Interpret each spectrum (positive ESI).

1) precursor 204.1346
- low [below 10%]: 144.1021 112.1122 116.0708 129.1387 141.1024 [C7H13N2O+ loss of CH5NO2] 186.1239 [C8H16N3O2+ loss of H2O] 88.0870
- mid [10-40%]: 130.0864 [C6H12NO2+ loss of C2H6N2O] 147.1129 [C6H15N2O2+ loss of C2H3NO] 204.1348 [C8H18N3O3+ (precursor)] 70.0655 187.1080 [C8H15N2O3+ loss of NH3]
- high [above 40% of base peak]: 84.0810 [C5H10N+] 129.1023
Assignment: Level 3: related to the [M+H]+ ion of N2-Formyl Lysine, NCCCCC(NC=O)C(=O)O, with +CH3N (+29.0265 Da). Likely C8H17N3O3, observed as [M+H]+. Treat the relationship as a lead only. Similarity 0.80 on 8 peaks. RT = 0.2 min

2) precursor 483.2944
- mid [10-40%]: 147.1132 [C6H15N2O2+] 177.0328 156.0770 [C6H10N3O2+] 355.0757 231.0437 226.1557 [C11H20N3O2+]
- high [above 40% of base peak]: 70.0655 [C4H8N+] 244.1659 [C11H22N3O3+] 110.0715 [C5H8N3+] 84.0810 [C5H10N+] 129.1023 483.2961 [C22H39N6O6+ (precursor)] 169.0973 [C8H13N2O2+] 141.1022 [C7H13N2O+]
Assignment: Likely formula C22H38N6O6 ([M+H]+, ion C22H39N6O6+). RT = 0.3 min.
Candidates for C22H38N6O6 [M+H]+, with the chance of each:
CC(N)C(=O)N1CCCC1C(=O)NC(C)C(=O)N1CCCC1C(=O)NC(CCCCN)C(=O)O (in silico), p=0.22
none of these, p=0.78

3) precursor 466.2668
- low [below 10%]: 72.0811 [C4H10N+] 86.0966 [C5H12N+] 322.2125 [C17H28N3O3+] 104.0529 448.2573 [C22H34N5O5+ loss of H2O] 84.0447 [C4H6NO+]
- mid [10-40%]: 130.0864 [C6H12NO2+] 110.0714 [C5H8N3+] 70.0655 [C4H8N+] 129.1023
- high [above 40% of base peak]: 120.0809 [C8H10N+] 84.0810 [C5H10N+] 466.2682 [C22H36N5O6+ (precursor)] 175.1443 [C8H19N2O2+]
Assignment: Likely formula C22H35N5O6 ([M+H]+, ion C22H36N5O6+). RT = 0.4 min.
Candidates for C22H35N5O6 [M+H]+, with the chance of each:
CN(C)CCCCC(NC(=O)C(Cc1ccccc1)NC(=O)C(CO)NC(=O)CN)C(=O)O (in silico), p=0.22
none of these, p=0.78

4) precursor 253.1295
- low [below 10%]: 166.0612 [C7H8N3O2+ loss of C4H9NO] 182.0812 [C9H12NO3+ loss of C2H5N3] 84.0809 [C5H10N+] 162.1028 [C9H12N3+ loss of C2H5NO3] 165.0548 [C9H9O3+ loss of C2H8N4] 207.1253
- mid [10-40%]: 136.0758 [C8H10NO+] 253.1301 [C11H17N4O3+ (precursor)] 86.0965 [C5H12N+]
- high [above 40% of base peak]: 156.0769 [C6H10N3O2+ loss of C5H7NO] 110.0713 [C5H8N3+] 70.0655 [C4H8N+] 120.0809 [C8H10N+] 235.1192 [C11H15N4O2+ loss of H2O]
Assignment: The ion is C11H17N4O3+. RT = 0.5 min

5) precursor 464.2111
- low [below 10%]: 110.0714 [C5H8N3+] 129.1024 84.0446 [C4H6NO+] 321.1534 [C13H22N4NaO4+] 156.0770 [C6H10N3O2+] 104.0530
- mid [10-40%]: 367.1594 [C14H24N4NaO6+ loss of C5H7NO] 86.0966 [C5H12N+] 70.0655 [C4H8N+] 72.0811 [C4H10N+] 296.1218 [C11H19N3NaO5+] 84.0810 [C5H10N+] 337.1479 [C13H22N4NaO5+]
- high [above 40% of base peak]: 464.2119 [C19H31N5NaO7+ (precursor)]
Assignment: Likely formula C19H31N5O7 ([M+Na]+, ion C19H31N5NaO7+). RT = 0.5 min.
Candidates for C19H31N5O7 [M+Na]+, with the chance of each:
CC(NC(=O)C1CCCN1C(=O)C(C)NC(=O)C(N)CO)C(=O)N1CCCC1C(=O)O (in silico), p=0.21
none of these, p=0.79

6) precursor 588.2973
- mid [10-40%]: 329.1467 [C13H21N4O6+] 214.1556 [C10H20N3O2+] 72.0811 [C4H10N+] 201.0871 [C8H13N2O4+] 258.1085 [C10H16N3O5+]
- high [above 40% of base peak]: 101.0711 [C4H9N2O+] 86.0966 [C5H12N+] 84.0446 [C4H6NO+] 129.1023 70.0655 [C4H8N+] 196.1444 [C10H18N3O+] 84.0810 [C5H10N+] 197.1285 [C10H17N2O2+] 129.0661 [C5H9N2O2+]
Assignment: Likely formula C24H41N7O10 ([M+H]+, ion C24H42N7O10+). RT = 0.5 min

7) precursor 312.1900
- low [below 10%]: 84.0446 [C4H6NO+] 129.1023 136.0759 [C8H10NO+] 126.0551 [C6H8NO2+] 196.1445 98.0601 [C5H8NO+]
- mid [10-40%]: 312.1927 [C15H26N3O4+ (precursor)] 86.0966 [C5H12N+] 110.0714 [C5H8N3+] 84.0809 [C5H10N+] 72.0811 [C4H10N+] 156.0771 [C6H10N3O2+]
- high [above 40% of base peak]: 70.0655 [C4H8N+] 215.1393 [C10H19N2O3+ loss of C5H7NO]
Assignment: Level 3: related to the [M+H]+ ion of prolylprolyllysine, NCCCCC(NC(=O)C1CCCN1C(=O)C1CCCN1)C(=O)O, with -CH3N (-29.0265 Da). Ion C15H26N3O4+, neutral C15H25N3O4. The link is tentative. RT = 0.6 min

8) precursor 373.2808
- mid [10-40%]: 147.0765 [C5H11N2O3+] 143.1180 [C7H15N2O+] 72.0811 [C4H10N+] 84.0445 [C4H6NO+] 120.0809 [C8H10N+] 130.0499 [C5H8NO3+] 183.1493 [C10H19N2O+] 101.0711 [C4H9N2O+]
- high [above 40% of base peak]: 86.0965 [C5H12N+] 84.0809 [C5H10N+] 98.0965 [C6H12N+] 373.2819 [C18H37N4O4+ (precursor)] 70.0655 [C4H8N+] 129.1023
Assignment: Likely formula C18H36N4O4 ([M+H]+, ion C18H37N4O4+). RT = 0.6 min

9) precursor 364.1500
- mid [10-40%]: 70.0655 [C4H8N+] 110.0713 [C5H8N3+] 187.1080 [C8H15N2O3+] 120.0809 [C8H10N+] 84.0445 [C4H6NO+] 129.1022 84.0809 [C5H10N+] 104.0530 169.1340 [C9H17N2O+] 197.1279 [C10H17N2O2+] 150.0584 217.1369
- high [above 40% of base peak]: 86.0965 [C5H12N+] 72.0811 [C4H10N+]
Assignment: The ion is C17H22N3O6+. Another ion of the same compound would help confirm this. RT = 0.9 min

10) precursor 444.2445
- low [below 10%]: 302.1708 [C13H24N3O5+]
- mid [10-40%]: 129.1024 84.0808 [C5H10N+] 229.1543 [C11H21N2O3+] 72.0810 [C4H10N+] 84.0444 [C4H6NO+] 60.0448 [C2H6NO+] 116.0707 [C5H10NO2+] 130.0505 [C5H8NO3+] 218.1139 [C8H16N3O4+] 217.1185 [C9H17N2O4+] 147.0762 [C5H11N2O3+]
- high [above 40% of base peak]: 70.0654 [C4H8N+] 86.0965 [C5H12N+]
Assignment: Likely formula C19H33N5O7 ([M+H]+, ion C19H34N5O7+). RT = 1.0 min

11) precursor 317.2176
- low [below 10%]: 101.1073 [C5H13N2+] 188.0711 197.1648 [C11H21N2O+] 70.0655 [C4H8N+] 171.1493 [C9H19N2O+] 84.0444 [C4H6NO+] 242.1866 [C12H24N3O2+ loss of C2H5NO2]
- mid [10-40%]: 317.2181 [C14H29N4O4+ (precursor)] 173.1286 [C8H17N2O2+] 72.0811 [C4H10N+] 199.1808 [C11H23N2O+]
- high [above 40% of base peak]: 129.1023 84.0809 [C5H10N+] 86.0965 [C5H12N+]
Assignment: Likely formula C14H28N4O4 ([M+H]+, ion C14H29N4O4+). RT = 1.7 min

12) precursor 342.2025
- low [below 10%]: 110.0713 [C5H8N3+] 156.0770 [C6H10N3O2+] 225.1240 [C11H17N2O3+] 120.0807 [C8H10N+] 69.0702
- mid [10-40%]: 129.0659 [C5H9N2O2+] 84.0445 [C4H6NO+] 70.0654 [C4H8N+] 84.0809 [C5H10N+] 129.1022
- high [above 40% of base peak]: 72.0811 [C4H10N+] 118.0862 [C5H12NO2+] 86.0965 [C5H12N+] 197.1285 [C10H17N2O2+]
Assignment: The ion is C16H28N3O5+. RT = 1.7 min.
Candidates, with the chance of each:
Glu-Ile-Val, CCC(C)C(NC(=O)C(N)CCC(=O)O)C(=O)NC(C(=O)O)C(C)C as [M+H-H2O]+, p=0.11
CCC(C)C(NC(=O)C1CCC(=O)N1)C(=O)NC(C(=O)O)C(C)C as [M+H]+ (in silico), p=0.09
none of these, p=0.80

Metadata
Species: Mus musculus
Acquired on: Q Exactive
Material: duodenum
Extract: methanol-water (1:1)
Method: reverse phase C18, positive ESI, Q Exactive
Project: ABX 3D Mouse Plates 1-16
Repository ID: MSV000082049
